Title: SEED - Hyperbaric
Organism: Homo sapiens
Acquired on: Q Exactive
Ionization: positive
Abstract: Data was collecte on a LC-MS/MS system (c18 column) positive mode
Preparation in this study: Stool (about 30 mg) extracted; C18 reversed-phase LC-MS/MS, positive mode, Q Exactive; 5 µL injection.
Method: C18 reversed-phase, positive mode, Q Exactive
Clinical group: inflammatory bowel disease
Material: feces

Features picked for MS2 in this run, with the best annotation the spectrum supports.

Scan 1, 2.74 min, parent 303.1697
(70.0654, 4.9) (C4H8N+); (72.0810, 9.2) (C4H10N+); (75.0555, 1.6); (84.0808, 2.4); (86.0965, 13.6) (C5H12N+); (87.0997, 1.2); (96.0807, 2.0); (116.0707, 1.2); (120.0807, 4.5) (C8H10N+ (C9H13NO3 lost)); (124.0757, 23.3) (C7H10NO+ (C10H13NO2 lost))
(129.1021, 2.0); (132.1019, 8.8) (C6H14NO2+ (C11H9NO lost)); (133.1054, 1.1); (138.0913, 3.9); (143.1179, 15.4) (C7H15N2O+ (C10H8O2 lost)); (144.1216, 2.0); (171.1127, 3.0); (180.1019, 100.0) (C10H14NO2+ (C7H9NO lost)); (181.1054, 6.7); (303.1700, 3.5) (precursor)
-> Best ion formula, uncertain: C17H23N2O3+. This ion alone may not settle the call. Confidence 0.59.

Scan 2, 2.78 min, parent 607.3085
(70.0654, 44.7) (C4H8N+); (72.0810, 44.3) (C4H10N+); (84.0809, 7.3) (C5H10N+); (86.0965, 33.9) (C5H12N+); (87.0554, 11.9) (C3H7N2O+); (110.0713, 5.2) (C5H8N3+); (116.0706, 10.2) (C5H10NO2+); (120.0808, 100.0) (C8H10N+); (132.1020, 5.1) (C6H14NO2+); (136.0759, 5.6) (C8H10NO+)
(169.1335, 18.3) (C9H17N2O+); (184.0721, 8.4) (C7H10N3O3+); (185.0559, 6.3) (C7H9N2O4+); (197.1285, 37.2) (C10H17N2O2+); (201.1235, 5.6) (C9H17N2O3+); (202.0823, 15.1) (C7H12N3O4+); (212.0665, 4.8) (C8H10N3O4+); (213.1234, 55.2) (C10H17N2O3+); (219.1493, 56.9) (C13H19N2O+); (220.1533, 5.3)
(230.0772, 39.8) (C8H12N3O5+); (247.1456, 23.6); (296.1964, 23.8) (C15H26N3O3+); (343.1620, 5.5) (C14H23N4O6+); (361.1728, 13.7); (367.2697, 5.5); (395.2641, 9.0); (476.2169, 6.3) (C27H30N3O5+ (CH13N3O4 lost))
-> Likely formula C28H42N6O9 ([M+H]+, ion C28H43N6O9+). Confidence 0.93.
Possible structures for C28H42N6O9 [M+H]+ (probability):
  CCC(C)C(NC(=O)C(CC(=O)O)NC(=O)C(CC(N)=O)NC(=O)C(NC(=O)C(N)Cc1ccccc1)C(C)C)C(=O)O (in silico), p=7%
  CC(C)CC(NC(=O)C(CC(=O)O)NC(=O)C(CC(N)=O)NC(=O)C(NC(=O)C(N)Cc1ccccc1)C(C)C)C(=O)O (in silico), p=4%
  not listed, p=89%

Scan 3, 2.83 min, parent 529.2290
(60.0448, 7.4) (C2H6NO+); (70.0654, 10.2) (C4H8N+); (72.0810, 4.2) (C4H10N+); (84.0445, 3.1); (84.0808, 1.7); (86.0965, 9.2) (C5H12N+); (102.0550, 10.0) (C4H8NO2+); (120.0808, 100.0) (C8H10N+); (121.0842, 3.9); (129.1021, 1.5)
(166.0863, 32.2) (C9H12NO2+); (173.1287, 1.6); (186.0914, 8.8) (C12H12NO+); (199.0711, 2.3); (204.1014, 1.6); (207.1130, 8.5) (C11H15N2O2+); (215.1390, 1.5); (229.1547, 4.3) (C11H21N2O3+); (231.1130, 1.4); (235.1078, 7.7) (C12H15N2O3+)
(249.1232, 34.2) (C13H17N2O3+); (250.1266, 2.3); (253.1182, 29.5) (C12H17N2O4+); (254.1215, 1.8); (277.1179, 22.8) (C14H17N2O4+); (278.1202, 2.0); (346.1409, 2.2); (364.1508, 5.2) (C17H22N3O6+ (C9H11NO2 lost))
-> Likely formula C26H32N4O8 ([M+H]+, ion C26H33N4O8+). Confidence 0.98.
Possible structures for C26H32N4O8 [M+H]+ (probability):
  NC(Cc1ccccc1)C(=O)NC(CCC(=O)O)C(=O)NC(CO)C(=O)NC(Cc1ccccc1)C(=O)O (in silico), p=22%
  not listed, p=78%

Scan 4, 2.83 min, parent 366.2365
(60.0448, 2.5) (C2H6NO+); (70.0654, 2.2) (C4H8N+); (72.0810, 4.8) (C4H10N+); (84.0809, 1.9) (C5H10N+); (86.0965, 15.2) (C5H12N+); (87.0553, 3.2) (C3H7N2O+); (105.0658, 1.1); (108.0783, 1.2); (120.0808, 9.5) (C8H10N+); (121.0842, 3.1)
(128.1071, 2.4) (C7H14NO+); (136.0758, 1.3); (140.0682, 9.4) (C5H11NNaO2+); (154.0839, 8.9) (C6H13NNaO2+); (164.0683, 5.3) (C7H11NNaO2+); (164.9997, 1.7); (166.0863, 3.3) (C9H12NO2+); (173.1285, 34.4) (C8H17N2O2+ (C9H16NNaO2 lost)); (174.1321, 1.6); (201.1233, 5.3) (C9H17N2O3+ (C8H16NNaO lost))
(207.1128, 1.5); (219.1497, 1.5); (220.1526, 2.6); (238.0444, 1.3); (253.1521, 13.0) (C11H22N2NaO3+ (C6H11NO lost)); (267.1677, 37.1) (C12H24N2NaO3+ (C5H9NO lost)); (268.1709, 2.5); (366.2366, 100.0) (precursor)
-> Likely formula C17H33N3O4 ([M+Na]+, ion C17H33N3NaO4+). Confidence 0.94.

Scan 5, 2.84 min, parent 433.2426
(60.0448, 2.8); (70.0654, 25.2) (C4H8N+); (72.0810, 21.6) (C4H10N+); (74.0602, 4.9) (C3H8NO+); (84.0445, 4.5) (C4H6NO+); (84.0809, 8.2) (C5H10N+); (86.0965, 36.6) (C5H12N+); (87.0998, 3.6); (104.0528, 5.2); (116.0706, 59.5) (C5H10NO2+)
(120.0808, 100.0) (C8H10N+); (121.0841, 4.5); (127.0865, 2.6); (129.1021, 4.2) (C6H13N2O+); (132.1019, 6.1) (C6H14NO2+); (136.0759, 4.3) (C8H10NO+); (143.1179, 35.9) (C7H15N2O+); (144.1214, 3.0); (171.1129, 27.3) (C8H15N2O2+); (173.1286, 6.5) (C8H17N2O2+)
(187.1441, 7.5) (C9H19N2O2+); (201.1230, 4.8) (C9H17N2O3+); (215.1395, 6.4) (C10H19N2O3+); (233.1488, 3.0); (263.1388, 44.9) (C14H19N2O3+ (C8H14N2O2 lost)); (264.1422, 4.6); (273.1589, 6.2) (C16H21N2O2+ (C6H12N2O3 lost)); (318.1812, 6.3) (C17H24N3O3+ (C5H9NO2 lost))
-> Likely formula C22H32N4O5 ([M+H]+, ion C22H33N4O5+). Likely class: Polypeptides. Confidence 0.99.
Possible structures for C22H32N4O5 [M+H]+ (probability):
  CC(N)C(=O)NC(C(=O)NC(Cc1ccccc1)C(=O)N1CCCC1C(=O)O)C(C)C (in silico), p=14%
  not listed, p=86%

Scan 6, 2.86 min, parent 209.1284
(70.0653, 3.3); (72.0810, 19.3) (C4H10N+ (C7H7NO2 lost)); (84.0810, 1.9); (84.9597, 11.4); (86.0964, 7.9) (C5H12N+ (C6H5NO2 lost)); (95.0855, 5.9) (C7H11+ (C4H6N2O2 lost)); (96.0805, 1.6); (110.0601, 1.7); (114.0914, 31.9) (C6H12NO+ (C5H5NO lost)); (122.0964, 42.3) (C8H12N+ (C3H5NO2 lost))
(123.0805, 6.6) (C8H11O+ (C3H6N2O lost)); (124.0757, 100.0) (C7H10NO+ (C4H7NO lost)); (135.0437, 1.6); (139.1229, 27.1) (C8H15N2+ (C3H2O2 lost)); (140.1070, 1.8); (143.9969, 6.3); (149.0597, 4.9) (C9H9O2+ (C2H8N2 lost)); (149.1070, 3.2); (150.0915, 5.0) (C9H12NO+ (C2H5NO lost)); (164.1069, 29.8) (C10H14NO+ (CH3NO lost))
(165.0910, 7.7) (C10H13O2+ (CH4N2 lost)); (167.0943, 4.4); (167.1181, 3.6); (168.1015, 2.9); (181.1335, 78.7) (C10H17N2O+ (CO lost)); (191.1176, 4.1) (C11H15N2O+ (H2O lost)); (192.1020, 16.9) (C11H14NO2+ (NH3 lost)); (209.1287, 1.8) (precursor)
-> The ion is C11H17N2O2+. Confidence 0.93.

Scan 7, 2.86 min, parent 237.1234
(69.0703, 3.5); (70.0654, 6.7) (C4H8N+ (C8H9NO3 lost)); (71.0494, 2.8); (72.0810, 3.1); (81.0700, 3.5); (84.0806, 6.0) (C5H10N+ (C7H7NO3 lost)); (86.0965, 22.8) (C5H12N+ (C7H5NO3 lost)); (87.0442, 2.2); (93.0699, 1.8); (96.0807, 6.8) (C6H10N+ (C6H7NO3 lost))
(112.0392, 17.9) (C5H6NO2+ (C7H11NO lost)); (113.0598, 32.0) (C6H9O2+ (C6H8N2O lost)); (115.0754, 96.6) (C6H11O2+ (C6H6N2O lost)); (120.0808, 31.2) (C8H10N+ (C4H7NO3 lost)); (123.0805, 1.9); (124.0757, 100.0) (C7H10NO+ (C5H7NO2 lost)); (126.0913, 13.6) (C7H12NO+ (C5H5NO2 lost)); (138.0917, 3.6); (160.0685, 2.9); (166.0864, 28.1) (C9H12NO2+ (C3H5NO lost))
(170.0597, 1.9); (190.1597, 9.0); (191.1181, 2.3); (192.1026, 1.8); (216.0833, 2.8); (218.1543, 2.0); (219.1161, 1.8); (225.0889, 3.6)
-> Likely formula C12H16N2O3 ([M+H]+, ion C12H17N2O3+). Confidence 0.82.

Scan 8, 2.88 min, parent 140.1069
(55.0547, 1.4) (C4H7+ (C4H7NO lost)); (56.9653, 7.5); (67.0545, 1.6) (C5H7+ (C3H7NO lost)); (74.0967, 20.0) (C4H12N+ (C4H2O lost)); (80.9452, 1.9); (81.0699, 1.8) (C6H9+ (C2H5NO lost)); (95.0856, 14.4) (C7H11+ (CH3NO lost)); (98.0965, 1.4) (C6H12N+ (C2H2O lost)); (100.0758, 1.3) (C5H10NO+ (C3H4 lost)); (105.0699, 1.6) (C8H9+ (H2O + NH3 lost))
(110.0599, 0.7); (111.0679, 6.6); (111.9683, 0.6); (112.0759, 5.0) (C6H10NO+ (C2H4 lost)); (112.1122, 0.5); (114.0889, 1.8); (116.9659, 13.5); (122.0964, 13.4) (C8H12N+ (H2O lost)); (123.0552, 2.0); (123.0804, 11.7) (C8H11O+ (NH3 lost))
(124.0837, 1.1); (125.0836, 1.2); (140.1070, 100.0) (precursor)
-> The ion is C8H14NO+. Confidence 0.97.

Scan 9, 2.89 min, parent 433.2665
(55.0547, 3.1); (60.0448, 4.6) (C2H6NO+); (70.0654, 6.0) (C4H8N+); (72.0810, 100.0) (C4H10N+); (84.0809, 2.9); (86.0965, 17.1) (C5H12N+); (98.0600, 2.4); (116.0706, 16.1) (C5H10NO2+); (120.0808, 14.5) (C8H10N+); (130.0651, 4.1) (C9H8N+)
(143.0815, 6.0) (C6H11N2O2+); (143.1178, 4.9) (C7H15N2O+); (146.1175, 24.6) (C7H16NO2+); (159.0918, 7.2) (C10H11N2+); (161.0921, 7.0) (C6H13N2O3+); (170.0601, 6.0) (C11H8NO+); (171.0764, 22.5) (C7H11N2O3+); (171.1125, 3.2); (173.1286, 3.5); (189.0869, 10.9) (C7H13N2O4+)
(216.1018, 4.5) (C13H14NO2+); (225.1236, 3.3); (242.1499, 3.2); (245.1858, 17.8) (C12H25N2O3+ (C7H12N2O4 lost)); (263.1389, 4.9); (270.1447, 24.5) (C12H20N3O4+ (C7H17NO3 lost)); (288.1594, 2.2); (316.1295, 2.5)
-> Likely formula C19H36N4O7 ([M+H]+, ion C19H37N4O7+). Likely class: Carboxylic acids and derivatives. Confidence 0.94.

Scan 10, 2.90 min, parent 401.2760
(69.0703, 1.7); (70.0654, 4.6) (C4H8N+); (72.0810, 10.2) (C4H10N+); (84.0808, 1.6); (86.0965, 100.0) (C5H12N+); (87.0997, 3.3); (118.0862, 3.3); (120.0808, 1.1); (129.1022, 5.7) (C6H13N2O+); (143.1179, 4.3) (C7H15N2O+)
(157.0970, 1.4); (171.1128, 6.0) (C8H15N2O2+); (175.1078, 7.6) (C7H15N2O3+); (199.1804, 34.0) (C11H23N2O+); (200.1838, 2.7); (227.1755, 17.3) (C12H23N2O2+ (C7H14N2O3 lost)); (228.1785, 1.5); (229.1546, 1.4); (230.1577, 1.8); (231.1710, 2.1)
(270.1813, 1.3); (284.1964, 2.7); (288.1912, 3.9); (401.2759, 1.2) (precursor)
-> Likely formula C19H36N4O5 ([M+H]+, ion C19H37N4O5+). Confidence 0.99.

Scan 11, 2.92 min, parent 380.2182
(56.0499, 2.1); (58.0656, 1.5); (70.0654, 1.9); (72.0810, 1.1); (74.0603, 7.7) (C3H8NO+); (84.0445, 2.6); (86.0965, 22.9) (C5H12N+); (101.0710, 16.9) (C4H9N2O+); (120.0808, 12.3) (C8H10N+); (121.0841, 1.1)
(142.1226, 4.5) (C8H16NO+); (143.1178, 6.5) (C7H15N2O+); (166.0863, 6.0) (C9H12NO2+); (169.1335, 1.3); (176.1072, 1.1); (187.1441, 100.0) (C9H19N2O2+ (C10H11NO3 lost)); (188.1476, 5.0); (215.1392, 19.3) (C10H19N2O3+ (C9H11NO2 lost)); (216.1431, 1.0); (221.1286, 12.3) (C12H17N2O2+ (C7H13NO3 lost))
(249.1230, 2.0); (279.1698, 2.3)
-> Likely formula C19H29N3O5 ([M+H]+, ion C19H30N3O5+). Confidence 1.00.
Possible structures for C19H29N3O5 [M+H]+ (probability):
  Thr-Ile-Phe, CCC(C)C(NC(=O)C(N)C(C)O)C(=O)NC(Cc1ccccc1)C(=O)O, p=44%
  Thr-Leu-Phe, CC(C)CC(NC(=O)C(N)C(C)O)C(=O)NC(Cc1ccccc1)C(=O)O, p=7%
  not listed, p=49%

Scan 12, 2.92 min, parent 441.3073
(70.0654, 64.6) (C4H8N+); (71.0686, 2.0); (72.0810, 4.4) (C4H10N+); (84.0808, 2.8); (86.0965, 47.6) (C5H12N+); (87.0998, 1.3); (110.0714, 2.9); (116.0705, 1.0); (120.0808, 18.8) (C8H10N+); (129.1022, 2.0)
(136.0755, 1.8); (169.1336, 2.8); (199.1804, 9.9) (C11H23N2O+); (215.1392, 100.0) (C10H19N2O3+); (216.1427, 6.7); (227.1756, 3.4); (229.1546, 8.1) (C11H21N2O3+); (233.1648, 13.4) (C14H21N2O+); (261.1598, 2.5)
-> Likely formula C22H40N4O5 ([M+H]+, ion C22H41N4O5+). Confidence 0.99.
Possible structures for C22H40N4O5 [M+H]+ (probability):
  CCC(C)C(NC(=O)C(N)CC(C)C)C(=O)N1CCCC1C(=O)NC(C(=O)O)C(C)C (in silico), p=4%
  CC(C)CC(N)C(=O)NC(CC(C)C)C(=O)N1CCCC1C(=O)NC(C(=O)O)C(C)C (in silico), p=3%
  CCC(C)C(N)C(=O)NC(C(=O)N1CCCC1C(=O)NC(C(=O)O)C(C)C)C(C)CC (in silico), p=3%
  not listed, p=90%

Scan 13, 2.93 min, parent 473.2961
(70.0654, 10.5) (C4H8N+); (72.0811, 19.6) (C4H10N+); (84.0445, 4.6) (C4H6NO+); (84.0809, 5.2) (C5H10N+); (86.0965, 100.0) (C5H12N+); (87.0997, 3.8); (101.0709, 3.0); (102.0551, 3.7); (116.0706, 2.6); (118.0861, 2.7)
(120.0808, 4.1) (C8H10N+); (129.0659, 3.5); (129.1022, 3.7); (132.1018, 3.6); (170.0926, 3.5); (183.1130, 3.6); (185.1650, 6.1) (C10H21N2O+); (197.1284, 9.3) (C10H17N2O2+); (199.1804, 2.9); (201.1235, 4.0)
(213.1238, 3.5); (214.1553, 2.7); (215.1393, 23.6) (C10H19N2O3+); (229.1180, 4.2) (C10H17N2O4+); (231.1704, 17.7) (C11H23N2O3+); (242.1500, 6.4) (C11H20N3O3+); (243.1336, 18.7) (C11H19N2O4+); (245.1862, 2.9)
-> The ion is C22H41N4O7+. Confidence 0.99.

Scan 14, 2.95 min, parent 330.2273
(56.0499, 2.7); (60.0812, 7.2) (C3H10N+); (67.0546, 4.6) (C5H7+); (69.0700, 3.2); (70.0654, 12.4) (C4H8N+); (72.0811, 11.2) (C4H10N+); (81.0701, 9.8) (C6H9+); (84.0809, 10.7) (C5H10N+); (85.0285, 100.0) (C4H5O2+); (86.0966, 28.2) (C5H12N+)
(109.1012, 4.0) (C8H13+); (110.0714, 5.1); (116.0704, 2.5); (120.0809, 9.5) (C8H10N+); (123.1168, 16.3) (C9H15+); (128.1070, 3.3); (129.1023, 6.8); (130.0654, 2.3); (132.1021, 2.7); (133.1011, 3.6)
(141.1273, 3.8); (144.1018, 4.0) (C7H14NO2+ (C10H18O3 lost)); (151.1118, 5.7) (C10H15O+ (C7H17NO4 lost)); (157.0495, 4.5) (C7H9O4+ (C10H23NO lost)); (169.1225, 2.5); (253.1433, 14.2) (C14H21O4+ (C3H11NO lost)); (271.1533, 3.7); (330.2274, 55.9) (precursor)
-> CAR 10:1;O, C17H31NO5, [M+H]+; acylcarnitine by its class-specific fragments. The places of the oxygens and of any double bond are not determined.

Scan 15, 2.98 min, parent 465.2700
(70.0654, 13.3) (C4H8N+); (72.0811, 9.3) (C4H10N+); (84.0444, 5.6) (C4H6NO+); (84.0809, 5.4) (C5H10N+); (86.0965, 100.0) (C5H12N+); (87.0998, 3.4); (101.0710, 4.9) (C4H9N2O+); (102.0550, 2.0); (110.0713, 3.7); (116.0705, 2.1)
(120.0807, 16.7) (C8H10N+); (129.1020, 3.9); (136.0757, 13.9) (C8H10NO+); (141.0659, 2.5); (143.1180, 12.4) (C7H15N2O+); (157.1337, 2.7); (159.0768, 2.8); (166.0863, 9.9) (C9H12NO2+); (171.1127, 6.5) (C8H15N2O2+); (187.0713, 4.2) (C7H11N2O4+)
(197.1289, 2.3); (201.1235, 4.1) (C9H17N2O3+); (215.1391, 3.2); (223.1083, 2.5); (276.1348, 2.0); (279.1705, 2.7); (295.1656, 5.4) (C15H23N2O4+ (C8H14N2O2 lost)); (465.2692, 3.2) (precursor)
-> Likely formula C23H36N4O6 ([M+H]+, ion C23H37N4O6+). Confidence 0.96.

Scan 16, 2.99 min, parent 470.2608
(70.0654, 44.8) (C4H8N+); (72.0810, 28.2) (C4H10N+); (83.0604, 3.9); (84.0445, 46.2) (C4H6NO+); (84.0809, 9.8) (C5H10N+); (86.0965, 63.9) (C5H12N+); (101.0710, 100.0) (C4H9N2O+); (110.0713, 5.8) (C5H8N3+); (116.0704, 6.3) (C5H10NO2+); (120.0807, 10.2) (C8H10N+)
(129.0657, 9.3) (C5H9N2O2+); (129.1021, 9.6) (C6H13N2O+); (132.1019, 18.9) (C6H14NO2+); (138.0914, 3.4); (155.1179, 4.8) (C8H15N2O+); (183.1128, 59.1) (C9H15N2O2+); (197.1285, 25.4) (C10H17N2O2+); (204.1021, 4.2) (C12H14NO2+); (211.1080, 24.2) (C10H15N2O3+); (215.1389, 7.5) (C10H19N2O3+)
(228.1343, 5.7) (C10H18N3O3+); (229.1547, 29.4) (C11H21N2O3+); (242.1498, 33.5) (C11H20N3O3+); (243.1336, 32.6) (C11H19N2O4+); (260.1602, 8.2) (C11H22N3O4+); (311.1703, 4.9) (C14H23N4O4+ (C7H13NO3 lost)); (339.1665, 38.5) (C15H23N4O5+ (C6H13NO2 lost)); (340.1703, 4.2)
-> Likely formula C21H35N5O7 ([M+H]+, ion C21H36N5O7+). Confidence 0.95.

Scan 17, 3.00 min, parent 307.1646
(86.0965, 1.7); (124.0757, 3.4); (126.0913, 4.9) (C7H12NO+ (C9H11NO3 lost)); (136.0757, 12.0) (C8H10NO+ (C8H13NO3 lost)); (138.0914, 26.5) (C8H12NO+ (C8H11NO3 lost)); (139.0948, 1.2); (152.0706, 15.8) (C8H10NO2+ (C8H13NO2 lost)); (164.0706, 100.0) (C9H10NO2+ (C7H13NO2 lost)); (165.0741, 5.9); (170.0812, 4.9) (C8H12NO3+ (C8H11NO lost))
(182.0812, 26.2) (C9H12NO3+ (C7H11NO lost)); (183.0848, 1.7); (289.1536, 2.3); (307.1645, 3.1) (precursor)
-> The ion is C16H23N2O4+. Confidence 0.99.

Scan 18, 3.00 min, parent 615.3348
(70.0654, 100.0) (C4H8N+); (72.0810, 7.5) (C4H10N+); (84.0808, 5.1) (C5H10N+); (86.0965, 57.9) (C5H12N+); (110.0712, 3.2); (116.0704, 3.2); (120.0810, 3.8); (129.1022, 5.4) (C6H13N2O+); (157.0973, 25.2) (C7H13N2O2+); (167.0815, 45.0) (C8H11N2O2+)
(173.1284, 13.1) (C8H17N2O2+); (183.1130, 4.9) (C9H15N2O2+); (185.0921, 44.3) (C8H13N2O3+); (201.1233, 37.6) (C9H17N2O3+); (203.1391, 15.1) (C9H19N2O3+); (211.1073, 3.0); (229.1182, 8.5) (C10H17N2O4+); (252.1707, 2.8); (280.1652, 28.2) (C14H22N3O3+); (290.1708, 4.7) (C12H24N3O5+)
(298.1752, 10.8) (C14H24N3O4+); (326.1703, 2.8); (369.2128, 6.8); (387.2239, 59.5); (388.2261, 5.1); (395.1933, 7.0) (C18H27N4O6+); (413.2027, 2.9); (508.2802, 5.1)
-> Likely formula C27H46N6O10 ([M+H]+, ion C27H47N6O10+). Confidence 0.99.

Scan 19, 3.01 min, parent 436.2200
(70.0654, 37.0) (C4H8N+); (72.0810, 43.1) (C4H10N+); (74.0603, 11.1) (C3H8NO+); (84.0445, 19.7) (C4H6NO+); (84.0808, 35.2) (C5H10N+); (86.0965, 100.0) (C5H12N+); (87.0999, 7.7); (102.0550, 5.6) (C4H8NO2+); (110.0712, 16.5) (C5H8N3+); (116.0705, 7.1) (C5H10NO2+)
(120.0807, 63.8) (C8H10N+); (126.0550, 25.0) (C6H8NO2+); (127.0585, 9.1); (129.1021, 28.4) (C6H13N2O+); (132.1017, 8.2) (C6H14NO2+); (136.0753, 5.4) (C8H10NO+); (143.1179, 9.3) (C7H15N2O+); (159.0765, 6.3) (C6H11N2O3+); (166.0863, 4.6) (C9H12NO2+); (173.1293, 5.7) (C8H17N2O2+)
(180.1017, 4.5) (C10H14NO2+); (231.1698, 10.9) (C11H23N2O3+); (232.1739, 11.7); (279.1697, 5.8) (C15H23N2O3+ (C5H12KNO2 lost)); (291.0634, 5.0) (C13H16KO5+ (C7H19N3 lost)); (324.1885, 7.9); (348.1236, 12.5); (436.2230, 36.7) (precursor)
-> The ion is C20H35KN3O5+. This ion alone may not settle the call. Confidence 0.92.

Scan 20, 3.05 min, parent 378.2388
(69.0702, 1.9); (70.0654, 9.1) (C4H8N+); (71.0687, 1.5); (72.0810, 14.7) (C4H10N+); (84.0808, 2.6); (86.0965, 100.0) (C5H12N+); (87.0998, 3.8); (104.0528, 1.9); (110.0713, 2.2); (118.0861, 2.2)
(120.0808, 89.0) (C8H10N+); (121.0842, 4.6); (129.1025, 1.5); (157.0972, 1.5); (166.0861, 2.5); (169.1336, 4.0) (C9H17N2O+); (170.1375, 2.1); (185.1649, 17.9) (C10H21N2O+ (C10H11NO3 lost)); (213.1599, 7.2) (C11H21N2O2+ (C9H11NO2 lost)); (217.1361, 2.6)
(218.1391, 4.5) (C10H20NO4+ (C10H12N2 lost)); (219.1516, 2.6); (231.1705, 2.6); (233.1648, 56.2) (C14H21N2O+ (C6H11NO3 lost)); (234.1678, 5.0); (246.1319, 1.3); (261.1595, 12.9) (C15H21N2O2+ (C5H11NO2 lost)); (265.1551, 3.3)
-> Likely formula C20H31N3O4 ([M+H]+, ion C20H32N3O4+). Confidence 1.00.
Possible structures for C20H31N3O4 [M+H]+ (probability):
  Ile-Phe-Val, CCC(C)C(N)C(=O)NC(Cc1ccccc1)C(=O)NC(C(=O)O)C(C)C, p=23%
  Leu-Phe-Val, CC(C)CC(N)C(=O)NC(Cc1ccccc1)C(=O)NC(C(=O)O)C(C)C, p=5%
  Leu-Val-Phe, CC(C)CC(N)C(=O)NC(C(=O)NC(Cc1ccccc1)C(=O)O)C(C)C, p=4%
  not listed, p=68%

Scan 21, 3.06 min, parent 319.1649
(84.0808, 2.5) (C5H10N+); (86.0965, 11.7) (C5H12N+); (96.0807, 2.2) (C6H10N+); (120.0808, 4.8) (C8H10N+ (C9H13NO4 lost)); (124.0757, 37.3) (C7H10NO+ (C10H13NO3 lost)); (132.1019, 2.6) (C6H14NO2+ (C11H9NO2 lost)); (136.0757, 2.7) (C8H10NO+ (C9H13NO3 lost)); (150.0914, 36.2) (C9H12NO+ (C8H11NO3 lost)); (159.0916, 2.2) (C10H11N2+ (C7H12O4 lost)); (164.0707, 4.0) (C9H10NO2+ (C8H13NO2 lost))
(164.1071, 6.5) (C10H14NO+ (C7H9NO3 lost)); (177.0784, 2.3); (178.0862, 22.0) (C10H12NO2+ (C7H11NO2 lost)); (192.1018, 14.9) (C11H14NO2+ (C6H9NO2 lost)); (195.0890, 29.0) (C10H13NO3+•); (196.0966, 16.4) (C10H14NO3+ (C7H9NO lost)); (246.1350, 4.4); (247.1062, 2.2); (247.1432, 2.8) (C14H19N2O2+ (C3H4O2 lost)); (256.1328, 2.2) (C16H18NO2+ (CH5NO2 lost))
(257.1646, 16.5) (C16H21N2O+ (CH2O3 lost)); (274.1428, 4.9) (C16H20NO3+ (CH3NO lost)); (283.1435, 6.3) (C17H19N2O2+ (2 H2O lost)); (284.1251, 2.8); (291.1696, 6.5) (C16H23N2O3+ (CO lost)); (301.1539, 42.3) (C17H21N2O3+ (H2O lost)); (302.1403, 6.3); (319.1650, 100.0) (precursor)
-> The ion is C17H23N2O4+. Confidence 0.98.

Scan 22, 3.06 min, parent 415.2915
(70.0654, 8.9) (C4H8N+); (72.0810, 19.1) (C4H10N+); (84.0444, 2.7); (84.0809, 7.5) (C5H10N+); (86.0965, 100.0) (C5H12N+); (87.0998, 2.8); (110.0709, 2.5); (116.0706, 4.1) (C5H10NO2+); (120.0809, 4.2) (C8H10N+); (129.1022, 6.5) (C6H13N2O+)
(130.0651, 2.0); (132.1020, 3.9); (141.1021, 5.7) (C7H13N2O+); (143.1179, 5.3) (C7H15N2O+); (157.1336, 25.2) (C8H17N2O+); (159.0917, 3.1); (171.1127, 2.3); (185.1286, 21.6) (C9H17N2O2+); (185.1646, 8.7) (C10H21N2O+); (187.0866, 2.9)
(199.1805, 5.3) (C11H23N2O+); (203.1394, 3.0); (213.1598, 4.5) (C11H21N2O2+); (231.1705, 16.0) (C11H23N2O3+ (C9H16N2O2 lost)); (255.1505, 2.0); (272.1758, 4.9); (298.2116, 2.9); (300.1709, 2.7)
-> Likely formula C20H38N4O5 ([M+H]+, ion C20H39N4O5+). Confidence 0.94.
Possible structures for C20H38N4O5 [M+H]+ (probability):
  CCC(C)C(NC(=O)C(NC(=O)C(NC(=O)C(C)N)C(C)CC)C(C)C)C(=O)O (in silico), p=7%
  CCC(C)C(NC(=O)C(C)N)C(=O)NC(C(=O)NC(CC(C)C)C(=O)O)C(C)C (in silico), p=3%
  not listed, p=90%
